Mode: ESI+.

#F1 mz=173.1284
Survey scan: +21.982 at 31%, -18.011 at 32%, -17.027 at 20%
strong (>30%): 44.0495 [C2H6N+] 56.0496 [C3H6N+] 60.0443 [C2H6NO+] 69.0699 [C5H9+] 70.0652 [C4H8N+] 86.0964 [C5H12N+] 87.0555 [C3H7N2O+] 128.1070 [C7H14NO+]
medium (5-30%): 58.0653 [C3H8N+]
ID: Ion formula C8H17N2O2+; adduct and structure open. Elutes at 8.6 min. CE 50.

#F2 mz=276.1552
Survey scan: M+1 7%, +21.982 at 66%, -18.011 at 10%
strong (>30%): 84.0807 [C5H10N+] 85.0839 86.0963 [C5H12N+] 195.1127 [C10H15N2O2+]
medium (5-30%): 56.0496 [C3H6N+] 60.0444 [C2H6NO+] 91.0544 [C7H7+] 128.1068 [C7H14NO+] 129.1024 [C6H13N2O+] 130.0871 [C6H12NO2+] 130.1049 139.0868 [C7H11N2O+] 173.1287 [C8H17N2O2+] 212.1392 [C10H18N3O2+] 259.1431
weak (<5%): 155.9941 167.0775
ID: Ion C11H22N3O5+, likely [M+H]+ of C11H21N3O5; structure open. Elutes at 8.6 min. CE 50.

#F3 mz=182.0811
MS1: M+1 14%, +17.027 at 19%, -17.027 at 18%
strong (>30%): 91.0544 [C7H7+] 119.0490 [C8H7O+] 123.0440 [C7H7O2+] 136.0756 [C8H10NO+]
medium (5-30%): 95.0492 [C6H7O+] 109.0760 147.0444 [C9H7O2+] 165.0544 [C9H9O3+]
ID: [M+H]+ of Tyrosine (C9H11NO3); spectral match. O=C(O)C(N)Cc1ccc(O)cc1. Elutes at 8.6 min. CE 50.

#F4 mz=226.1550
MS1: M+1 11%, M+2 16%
strong (>30%): 70.0651 [C4H8N+] 84.0808 [C5H10N+] 125.0709 [C6H9N2O+] 209.1286 [C11H17N2O2+]
medium (5-30%): 86.0963 [C5H12N+] 115.0867 [C5H11N2O+] 154.0742 [C7H10N2O2+•] 177.9451 181.1335 [C10H17N2O+] 226.1558 [C11H20N3O2+ (precursor)]
ID: Ion C11H20N3O2+, likely [M+H]+ of C11H19N3O2; structure open. Elutes at 8.6 min. CE 50.
Structure candidates for C11H19N3O2 [M+H]+, most likely first: NCCCCC1NC(=O)C2CCCN2C1=O (0.30); none of these (0.70)

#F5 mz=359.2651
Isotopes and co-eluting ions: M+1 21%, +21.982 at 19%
strong (>30%): 84.0807 [C5H10N+] 129.1022 [C6H13N2O+]
medium (5-30%): 70.0653 [C4H8N+] 72.0809 [C4H10N+] 85.0841 86.0962 [C5H12N+] 130.1055 184.1532
weak (<5%): 139.1314
ID: Ion C17H35N4O4+, likely [M+H]+ of C17H34N4O4; structure open. Elutes at 8.6 min. CE 50.

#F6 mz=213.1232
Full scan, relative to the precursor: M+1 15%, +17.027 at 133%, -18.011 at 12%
strong (>30%): 58.0651 [C3H8N+] 70.0651 [C4H8N+]
medium (5-30%): 72.0808 [C4H10N+] 84.0445 [C4H6NO+] 86.0963 [C5H12N+] 96.8926 213.1237 [C10H17N2O3+ (precursor)]
ID: Ion formula C10H17N2O3+; adduct and structure open. Elutes at 8.6 min. CE 50.

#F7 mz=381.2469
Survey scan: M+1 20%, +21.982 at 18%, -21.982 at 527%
strong (>30%): 123.0898 [C5H12N2Na+] 268.1632 [C11H23N3NaO3+] 313.1238 381.2474 [C17H34N4NaO4+ (precursor)]
medium (5-30%): 140.9807 151.0845 [C6H12N2NaO+] 313.0756 320.7905
ID: Ion C17H34N4NaO4+, likely [M+Na]+ of C17H34N4O4; structure open. Elutes at 8.6 min. CE 50.

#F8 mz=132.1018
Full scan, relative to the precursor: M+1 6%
strong (>30%): 86.0964 [C5H12N+]
medium (5-30%): 44.0494 [C2H6N+] 57.0335 69.0698 [C5H9+] 86.0600
ID: Formula C6H13NO2, ion [M+H]+. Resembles Leucine (C(N)(CC(C)C)C(=O)O) but not peak for peak; possibly an isomer. Could also be Norleucine (CCCCC(N)C(=O)O). Elutes at 8.6 min. CE 50.

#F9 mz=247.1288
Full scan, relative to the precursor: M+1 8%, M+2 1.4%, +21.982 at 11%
strong (>30%): 74.0236 [C2H4NO2+] 86.0963 [C5H12N+]
medium (5-30%): 70.0286 [C3H4NO+] 70.0651 [C4H8N+] 132.1018 [C6H14NO2+] 155.1178 [C8H15N2O+] 201.1236 [C9H17N2O3+]
ID: Ion C10H19N2O5+, likely [M+H]+ of C10H18N2O5; structure open. Elutes at 8.6 min. CE 50.
Structure candidates for C10H18N2O5 [M+H]+, most likely first: beta-Aspartylleucine, CC(C)CC(NC(=O)CC(N)C(=O)O)C(=O)O (0.43); Asp-Ile, CCC(C)C(NC(=O)C(N)CC(=O)O)C(=O)O (0.03); none of these (0.54)

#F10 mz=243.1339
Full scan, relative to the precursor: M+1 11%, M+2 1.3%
strong (>30%): 84.0443 [C4H6NO+] 86.0963 [C5H12N+]
medium (5-30%): 56.0494 [C3H6N+] 69.0698 [C5H9+] 129.0658 [C5H9N2O2+] 132.1019 [C6H14NO2+] 197.1284 [C10H17N2O2+]
weak (<5%): 98.0964
ID: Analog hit: Pyroglutamylvaline | CC(C)C(NC(=O)C1CCC(=O)N1)C(=O)O | [M+H]+ | delta +14.0157 | +CH2. Ion C11H19N2O4+, neutral C11H18N2O4. Probably one more CH2 (methylated form or homolog); the site is not known. The formula is firmer than the structure. Elutes at 8.6 min. CE 50.

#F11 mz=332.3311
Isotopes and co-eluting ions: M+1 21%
strong (>30%): 58.0650 [C3H8N+] 91.0542 [C7H7+] 332.3309 [C23H42N+ (precursor)]
medium (5-30%): 86.0963 [C5H12N+] 157.1341 240.2686 [C16H34N+]
ID: Ion formula C23H42N+; adduct and structure open. Class: Benzene and substituted derivatives. Elutes at 8.6 min. CE 50.

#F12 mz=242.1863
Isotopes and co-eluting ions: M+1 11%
strong (>30%): 84.0443 [C4H6NO+] 84.0808 [C5H10N+] 85.0396 [C3H5N2O+] 86.0964 [C5H12N+] 141.1022 [C7H13N2O+] 197.1653 [C11H21N2O+] 225.1601 [C12H21N2O2+]
medium (5-30%): 69.0698 [C5H9+] 96.0808 [C6H10N+] 112.0760 [C6H10NO+] 113.1074 [C6H13N2+] 129.0657 [C5H9N2O2+] 141.0654 [C6H9N2O2+] 152.1435 [C10H18N+] 197.1283 [C10H17N2O2+] 214.1179 225.1248 242.1866 [C12H24N3O2+ (precursor)]
ID: Ion C12H24N3O2+, likely [M+H]+ of C12H23N3O2; structure open. Elutes at 8.6 min. CE 50.
Structure candidates for C12H23N3O2 [M+H]+, most likely first: 3-(4-aminobutyl)-6-(2-methylpropyl)piperazine-2,5-dione, CC(C)CC1NC(=O)C(CCCCN)NC1=O (0.34); 3-(4-aminobutyl)-6-[(2S)-butan-2-yl]piperazine-2,5-dione, CCC(C)C1NC(=O)C(CCCCN)NC1=O (in silico) (0.12); none of these (0.54)

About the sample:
Organism: Escherichia coli
MS platform: Thermo Orbitrap Exploris 240
Strain: clinical isolate
Time: 2 h
Dose: 4x MIC
Material: culture supernatant
Project: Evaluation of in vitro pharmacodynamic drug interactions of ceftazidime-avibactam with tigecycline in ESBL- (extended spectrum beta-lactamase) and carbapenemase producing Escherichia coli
